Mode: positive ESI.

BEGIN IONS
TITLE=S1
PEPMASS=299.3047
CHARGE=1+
81.0701 4
95.0856 5 C7H11+
214.1805 4
268.2632 100 C17H34NO+ loss of CH5N
269.2661 23
282.2786 16 C18H36NO+ loss of NH3
283.2820 2
299.3049 37 C18H39N2O+ precursor
END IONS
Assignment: Likely formula C18H38N2O ([M+H]+, ion C18H39N2O+). (p = 0.99). tR 572 s.
Chance of each structure for C18H38N2O [M+H]+: N-[3-(methylamino)propyl]tetradecanamide, CCCCCCCCCCCCCC(=O)NCCCNC: 50% | none of these: 50%

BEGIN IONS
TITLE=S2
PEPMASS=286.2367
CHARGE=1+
81.0700 32 C6H9+
83.0856 33 C6H11+
85.0649 6 C5H9O+
93.0699 10 C7H9+ loss of C9H23NO3
95.0855 77 C7H11+ loss of C9H21NO3
96.0888 8
97.0647 9 C6H9O+ loss of C10H23NO2
97.1012 29 C7H13+ loss of C9H19NO3
105.0699 7 C8H9+ loss of C8H23NO3
107.0855 7 C8H11+ loss of C8H21NO3
109.1012 57 C8H13+ loss of C8H19NO3
110.1045 6
111.0804 11 C7H11O+ loss of C9H21NO2
111.1169 5 C8H15+ loss of C8H17NO3
119.0855 17 C9H11+ loss of C7H21NO3
121.1011 7 C9H13+ loss of C7H19NO3
123.0804 5 C8H11O+ loss of C8H21NO2
123.1166 7 C9H15+ loss of C7H17NO3
129.0908 5 C7H13O2+ loss of C9H19NO
133.1011 21 C10H13+ loss of C6H19NO3
135.1167 8 C10H15+ loss of C6H17NO3
137.0959 9 C9H13O+ loss of C7H19NO2
147.1167 11 C11H15+ loss of C5H17NO3
149.1325 7 C11H17+ loss of C5H15NO3
151.1481 14 C11H19+ loss of C5H13NO3
175.1480 91 C13H19+ loss of C3H13NO3
176.1514 18
193.1585 58 C13H21O+ loss of C3H11NO2
194.1620 11
210.1851 25 C13H24NO+ loss of C3H8O2
211.1696 26 C13H23O2+ loss of C3H9NO
211.1884 6
212.1724 6
228.1957 100 C13H26NO2+ loss of C3H6O
229.1792 11 C13H25O3+ loss of C3H7N
229.1991 20
END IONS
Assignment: Ion formula C16H32NO3+; adduct and structure open. (p = 0.99). tR 575 s.

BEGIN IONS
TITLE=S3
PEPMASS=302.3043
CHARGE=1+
81.0699 1 C6H9+
83.0494 5 C5H7O+
85.0650 1 C5H9O+
85.1015 1 C6H13+
88.0757 7 C4H10NO+
90.9768 2
93.0697 1 C7H9+
95.0855 2 C7H11+
97.1013 1 C7H13+
102.0912 3 C5H12NO+
106.0862 6 C4H12NO2+ loss of C14H28
107.0855 1 C8H11+ loss of C10H29NO2
109.1011 1 C8H13+ loss of C10H27NO2
113.0597 1
121.1005 1 C9H13+ loss of C9H27NO2
133.1013 1
135.0806 1
135.1164 1 C10H15+ loss of C8H25NO2
137.1330 1 C10H17+ loss of C8H23NO2
147.1166 1
159.1168 1
161.0969 2
187.0762 1
190.8035 1
197.1320 1
201.1286 1
229.1222 1
238.9461 1
258.2793 1 C16H36NO+ loss of C2H4O
261.1837 2
274.9388 3
284.2935 5
285.1837 2
285.2950 1
302.3047 100 C18H40NO2+ precursor
END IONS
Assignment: Ion formula C18H40NO2+; adduct and structure open. (p = 0.99). tR 581 s.
Chance of each structure: stearic acid, CCCCCCCCCCCCCCCCCC(=O)O as [M+NH4]+: 30% | 2,2'-(Tetradecylimino)diethanol, CCCCCCCCCCCCCCN(CCO)CCO as [M+H]+: 24% | none of these: 46%

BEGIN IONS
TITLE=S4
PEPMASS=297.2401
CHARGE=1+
79.0544 7 C6H7+
81.0702 65 C6H9+
83.0856 31 C6H11+
85.0647 7 C5H9O+
91.0539 7 C7H7+
93.0699 26 C7H9+
95.0856 87 C7H11+
97.1014 12 C7H13+
107.0854 24 C8H11+ loss of C10H22O3
109.1012 50 C8H13+ loss of C10H20O3
111.0809 7 C7H11O+ loss of C11H22O2
119.0855 7 C9H11+ loss of C9H22O3
121.1012 38 C9H13+ loss of C9H20O3
123.1174 16 C9H15+ loss of C9H18O3
132.0442 7
133.1011 7 C10H13+ loss of C8H20O3
135.1170 21 C10H15+ loss of C8H18O3
137.1323 8 C10H17+ loss of C8H16O3
145.1016 8 C11H13+ loss of C7H20O3
149.1327 7 C11H17+ loss of C7H16O3
151.1120 7 C10H15O+ loss of C8H18O2
159.1185 8
161.1326 10 C12H17+ loss of C6H16O3
163.1482 7 C12H19+ loss of C6H14O3
232.9292 9
239.2367 13 C16H31O+ loss of C2H2O2
246.9446 23
247.1701 6
257.1164 8
261.2210 23 C18H29O+ loss of 2 H2O
268.9252 9
274.9390 10
279.2312 100 C18H31O2+ loss of H2O
280.2345 22
292.9488 7
297.2375 10
END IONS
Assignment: Ion formula C18H33O3+; adduct and structure open. (p = 1.00). tR 581 s.

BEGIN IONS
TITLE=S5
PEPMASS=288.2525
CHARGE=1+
88.0758 52 C4H10NO+
90.9766 16
95.0857 3
106.0863 100 C4H12NO2+ loss of C12H22O
107.0903 5
109.1014 3
124.0869 11
165.1134 4
166.0974 9
220.9344 6
227.2005 20 C14H27O2+ loss of C2H7NO
228.2040 4
270.2425 3
270.2783 2
288.2521 14 C16H34NO3+ precursor
END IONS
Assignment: Lauryl diethanolamide, CCCCCCCCCCCC(=O)N(CCO)CCO or a close isomer (C16H33NO3, [M+H]+). Class: Fatty Acyls. (p = 0.96). tR 581 s.
Chance of each structure for C16H33NO3 [M+H]+: Lauryl diethanolamide, CCCCCCCCCCCC(=O)N(CCO)CCO: 15% | none of these: 85%

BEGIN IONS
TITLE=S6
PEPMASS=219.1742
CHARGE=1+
82.9449 8
90.9766 2
102.0681 1
105.0701 2 C8H9+ loss of C7H14O
107.0853 2 C8H11+ loss of C7H12O
119.0855 2 C9H11+ loss of C6H12O
133.1016 2 C10H13+ loss of C5H10O
135.0796 2 C9H11O+ loss of C6H12
145.1010 2 C11H13+ loss of C4H10O
149.0597 3
159.1171 2 C12H15+ loss of C3H8O
160.8916 1
161.0591 2
161.0970 2 C11H13O+ loss of C4H10
173.1321 2 C13H17+ loss of C2H6O
191.0243 5
203.1431 19 C14H19O+ loss of CH4
204.1468 3
219.1745 100 C15H23O+ precursor
END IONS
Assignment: Ion formula C15H23O+; adduct and structure open. (p = 0.94). tR 585 s.

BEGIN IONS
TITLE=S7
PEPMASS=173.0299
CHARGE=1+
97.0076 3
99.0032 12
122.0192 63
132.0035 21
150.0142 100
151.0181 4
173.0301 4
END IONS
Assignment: Unassigned. tR 590 s.

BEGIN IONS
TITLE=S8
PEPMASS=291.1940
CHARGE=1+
83.0856 2
107.0854 4
109.0649 4 C7H9O+ loss of C11H18O2
113.0600 2
121.1009 4 C9H13+ loss of C9H14O3
123.0804 6 C8H11O+ loss of C10H16O2
127.0755 2
135.0802 11 C9H11O+ loss of C9H16O2
151.0754 6 C9H11O2+ loss of C9H16O
191.1430 100 C13H19O+ loss of C5H8O2
192.1464 19
215.1430 2
233.1537 4
249.1841 4 C16H25O2+ loss of C2H2O
254.2840 17
255.2866 8
273.1841 2
291.1944 35 C18H27O3+ precursor
END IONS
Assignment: Ion formula C18H27O3+; adduct and structure open. (p = 0.99). tR 593 s.

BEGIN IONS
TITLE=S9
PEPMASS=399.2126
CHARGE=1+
81.0700 2 C6H9+
85.1011 1 C6H13+
95.0855 5 C7H11+
101.0596 3 C5H9O2+
105.0695 1 C8H9+
107.0859 1 C8H11+
109.0645 1 C7H9O+
111.0442 1 C6H7O2+
121.1007 1 C9H13+
123.0803 4 C8H11O+
129.0544 2 C6H9O3+
133.0647 2 C9H9O+
133.1012 3 C10H13+
135.0809 1 C9H11O+
147.0651 1 C6H11O4+
147.1167 3 C11H15+
155.0854 1
157.1010 1
159.1157 1
161.0594 2 C10H9O2+
175.1113 4 C12H15O+
197.1321 5 C15H17+
199.0733 1 C11H12NaO2+
203.1065 17 C13H15O2+ loss of C9H17NaO3
204.1098 2
215.1431 1
239.1813 1
281.2467 1
291.1884 1
332.9344 1
339.1935 26 C20H28NaO3+ loss of C2H4O2
340.1971 8
350.2226 1
359.2185 3
381.3143 4
399.2144 100 C22H32NaO5+ precursor
END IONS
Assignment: Likely formula C22H32O5 ([M+Na]+, ion C22H32NaO5+). (p = 0.97). tR 594 s.

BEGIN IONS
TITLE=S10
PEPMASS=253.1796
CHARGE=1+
95.0491 4
97.0284 9 C5H5O2+ loss of C10H20O
99.0441 3
123.0442 8 C7H7O2+ loss of C8H18O
137.0961 2
141.0546 50 C7H9O3+ loss of C8H16
142.0581 5
151.1117 4
179.1066 18 C11H15O2+ loss of C4H10O
180.1108 2
197.1171 100 C11H17O3+ loss of C4H8
198.1204 18
253.1794 17 C15H25O3+ precursor
END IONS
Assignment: Likely formula C15H24O3 ([M+H]+, ion C15H25O3+). (p = 0.92). tR 594 s.
Chance of each structure for C15H24O3 [M+H]+: 5,7-ditert-butyl-8-oxabicyclo[3.2.1]octane-3,6-dione, CC(C)(C)C1C(=O)C2(C(C)(C)C)CC(=O)CC1O2: 9% | CC(C)(C)CC(=O)C=CC=CC(=O)OC(C)(C)C (in silico): 4% | none of these: 87%

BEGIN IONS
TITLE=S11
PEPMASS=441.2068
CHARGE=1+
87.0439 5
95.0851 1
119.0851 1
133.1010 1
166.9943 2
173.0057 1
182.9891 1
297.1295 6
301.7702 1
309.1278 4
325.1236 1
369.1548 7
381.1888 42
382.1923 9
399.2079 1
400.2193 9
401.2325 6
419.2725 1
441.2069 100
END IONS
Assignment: Not annotated. tR 597 s.

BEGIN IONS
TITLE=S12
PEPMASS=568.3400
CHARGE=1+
80.9481 2
86.0966 20 C5H12N+
97.0650 3
101.0463 3
101.0597 4
104.1070 71 C5H14NO+
121.1016 3
124.9992 4 C2H6O4P+
159.1161 2
178.1281 3
184.0733 100 C5H15NO4P+
184.1108 3
185.0764 4
190.0431 3
550.3278 4
568.3349 13 C30H51NO7P+ precursor
END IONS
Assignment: LPC 22:6, C30H50NO7P, [M+H]+; lysophosphatidylcholine by its class-specific fragments. tR 600 s.

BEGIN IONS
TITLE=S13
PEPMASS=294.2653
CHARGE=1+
81.0701 6 C6H9+
83.0855 4
85.1013 20 C6H13+
89.0598 100
90.0633 5
90.9767 29
93.0700 5 C7H9+
95.0855 8 C7H11+ loss of C8H25NO4
99.0805 13 C6H11O+ loss of C9H25NO3
105.0697 3
107.0704 6 C4H11O3+ loss of C11H25NO
107.0853 3
109.1012 4
119.0857 3
121.1010 4
133.0860 31
135.1166 4 C10H15+ loss of C5H21NO4
137.0598 6
145.1015 3
147.1168 3
149.1328 3
151.0967 83 C6H15O4+ loss of C9H21N
152.1001 6
158.9642 13
161.1329 8 C12H17+ loss of C3H19NO4
163.1119 4
179.1427 6
184.8887 3
196.1692 4 C12H22NO+ loss of C3H14O3
215.2001 4
259.2051 4
263.1640 3
277.1791 4
277.2146 13
277.2375 22 C15H33O4+ loss of NH3
278.2411 6
END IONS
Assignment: Likely formula C15H32O4 ([M+NH4]+, ion C15H36NO4+). Class: Organooxygen compounds. (p = 0.94). tR 601 s.
Chance of each structure for C15H32O4 [M+NH4]+: 2-[2-(2-nonoxyethoxy)ethoxy]ethanol, CCCCCCCCCOCCOCCOCCO: 49% | 2-[2-[2-(7-methyloctoxy)ethoxy]ethoxy]ethanol, CC(C)CCCCCCOCCOCCOCCO: 4% | 2-[2-[2-(6-methyloctoxy)ethoxy]ethoxy]ethanol, CCC(C)CCCCCOCCOCCOCCO: 4% | none of these: 43%

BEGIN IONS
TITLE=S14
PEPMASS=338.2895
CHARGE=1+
85.1013 21 C6H13+
89.0598 100
90.0631 6
95.0856 5 C7H11+
107.0702 7 C4H11O3+
111.0800 3
113.0596 15 C6H9O2+
133.0860 40
134.0891 4
151.0966 4
177.1126 10
195.1226 37 C8H19O5+ loss of C9H21N
211.1326 4
215.2002 4
296.1488 4
321.1823 4
321.2636 39 C17H37O5+ loss of NH3
322.2663 8
END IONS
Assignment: Likely formula C17H36O5 ([M+NH4]+, ion C17H40NO5+). Class: Organooxygen compounds. (p = 0.97). tR 601 s.
Chance of each structure for C17H36O5 [M+NH4]+: 2-[2-[2-(2-nonoxyethoxy)ethoxy]ethoxy]ethanol, CCCCCCCCCOCCOCCOCCOCCO: 34% | 2-[2-[2-[2-(7-methyloctoxy)ethoxy]ethoxy]ethoxy]ethanol, CC(C)CCCCCCOCCOCCOCCOCCO: 6% | none of these: 60%

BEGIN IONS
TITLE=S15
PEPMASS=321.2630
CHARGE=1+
83.0858 4
85.0649 5 C5H9O+
85.1013 18 C6H13+
87.0443 8 C4H7O2+
89.0598 100
90.0632 5
93.0699 4
95.0854 7 C7H11+
97.1012 4
99.0805 3
107.0706 3
107.0856 8 C8H11+
109.1015 4
119.0857 6 C9H11+
121.1016 4
129.0543 4
133.0860 36
133.1013 7 C10H13+ loss of C7H24O5
135.0808 6 C9H11O+ loss of C8H26O4
135.1161 4 C10H15+ loss of C7H22O5
149.1329 4
151.0963 5 C6H15O4+ loss of C11H22O
159.1180 4
161.0954 4
184.8888 21
185.8887 5
195.1228 21 C8H19O5+ loss of C9H18
219.1378 18
321.2603 32 C17H37O5+ precursor
END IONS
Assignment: Likely formula C17H36O5 ([M+H]+, ion C17H37O5+). Class: Organooxygen compounds. (p = 0.97). tR 601 s.
Chance of each structure for C17H36O5 [M+H]+: 2-[2-[2-(2-nonoxyethoxy)ethoxy]ethoxy]ethanol, CCCCCCCCCOCCOCCOCCOCCO: 35% | none of these: 65%

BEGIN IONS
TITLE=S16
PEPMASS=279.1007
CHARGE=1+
145.0284 3
165.0700 3
167.0856 51 C13H11+ loss of C5H4O3
168.0889 9
177.0698 5 C14H9+ loss of C4H6O3
178.0777 6
179.0855 9 C14H11+ loss of C4H4O3
194.0726 2
195.0804 51 C14H11O+ loss of C4H4O2
196.0838 11
205.0617 5
223.0756 100 C15H11O2+ loss of C3H4O
224.0788 21
233.0598 19 C16H9O2+ loss of C2H6O
234.0631 4
251.0702 58 C16H11O3+ loss of C2H4
252.0735 13
END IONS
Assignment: Likely formula C18H14O3 ([M+H]+, ion C18H15O3+). (p = 0.97). tR 614 s.
Chance of each structure for C18H14O3 [M+H]+: 2-ethoxy-3-phenylnaphthalene-1,4-dione, CCOC1=C(c2ccccc2)C(=O)c2ccccc2C1=O: 34% | 2-ethoxy-6-phenylnaphthalene-1,4-dione, CCOC1=CC(=O)c2cc(-c3ccccc3)ccc2C1=O: 12% | 2-(4-ethoxyphenyl)naphthalene-1,4-dione, CCOc1ccc(C2=CC(=O)c3ccccc3C2=O)cc1: 5% | 2-ethoxy-5-phenylnaphthalene-1,4-dione, CCOC1=CC(=O)c2c(cccc2-c2ccccc2)C1=O: 3% | none of these: 46%

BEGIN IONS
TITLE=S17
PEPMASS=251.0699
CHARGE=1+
81.0700 5
95.0491 2
95.0854 5
98.9843 22
107.0857 2
109.0651 2
109.1013 2
135.1171 4
145.0282 3
152.0620 4
165.0698 6 C13H9+ loss of C3H2O3
167.0856 100 C13H11+ loss of C3O3
168.0890 15
177.0697 12 C14H9+ loss of C2H2O3
178.0777 20 C14H10+•
179.0854 17 C14H11+ loss of C2O3
181.0648 3
195.0804 74 C14H11O+ loss of C2O2
196.0604 8
196.0834 16
205.0643 8 C15H9O+ loss of CH2O2
211.1685 2
223.0755 98 C15H11O2+ loss of CO
224.0766 21
233.0598 18 C16H9O2+ loss of H2O
234.0636 5
251.0701 19 C16H11O3+ precursor
END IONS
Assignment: Ion formula C16H11O3+; adduct and structure open. (p = 1.00). tR 614 s.

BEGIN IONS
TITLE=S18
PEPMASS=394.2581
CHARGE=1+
81.0700 15 C6H9+
93.0697 25 C7H9+
95.0855 29 C7H11+
105.0698 12 C8H9+
107.0855 39 C8H11+
109.1012 71 C8H13+
111.0441 36 C6H7O2+
119.0855 31 C9H11+
121.1011 38 C9H13+
123.1169 25 C9H15+
133.1013 14 C10H13+
135.1165 27 C10H15+
137.0962 13 C9H13O+
145.1011 37 C11H13+
147.1168 40 C11H15+
149.1325 24 C11H17+
157.1015 14 C12H13+
159.1166 12 C12H15+
161.1324 31 C12H17+
163.1111 13 C11H15O+
169.1004 13 C13H13+
173.0963 12 C12H13O+
175.1482 12 C13H19+
189.1273 12 C13H17O+
197.1321 35 C15H17+ loss of C7H19NO5
203.1799 24 C15H23+ loss of C7H13NO5
239.1785 13
253.1940 24 C19H25+ loss of C3H11NO5
257.1883 43
259.1689 12 C17H23O2+ loss of C5H13NO3
271.2057 14 C19H27O+ loss of C3H9NO4
281.1897 43 C20H25O+ loss of C2H11NO4
299.1997 100 C20H27O2+ loss of C2H9NO3
300.2027 36
317.2101 59 C20H29O3+ loss of C2H7NO2
394.2616 14 C22H36NO5+ precursor
END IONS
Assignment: Likely formula C22H32O5 ([M+NH4]+, ion C22H36NO5+). (p = 0.98). tR 616 s.

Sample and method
Source given for the study: environmental samples
Instrument: Q Exactive
Preparation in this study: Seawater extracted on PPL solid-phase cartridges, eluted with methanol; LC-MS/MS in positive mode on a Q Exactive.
Extract: PPL solid-phase extraction
Material: seawater dissolved organic matter
Method: positive mode
Title: Marine DOM Hawaii K-Bay Survey
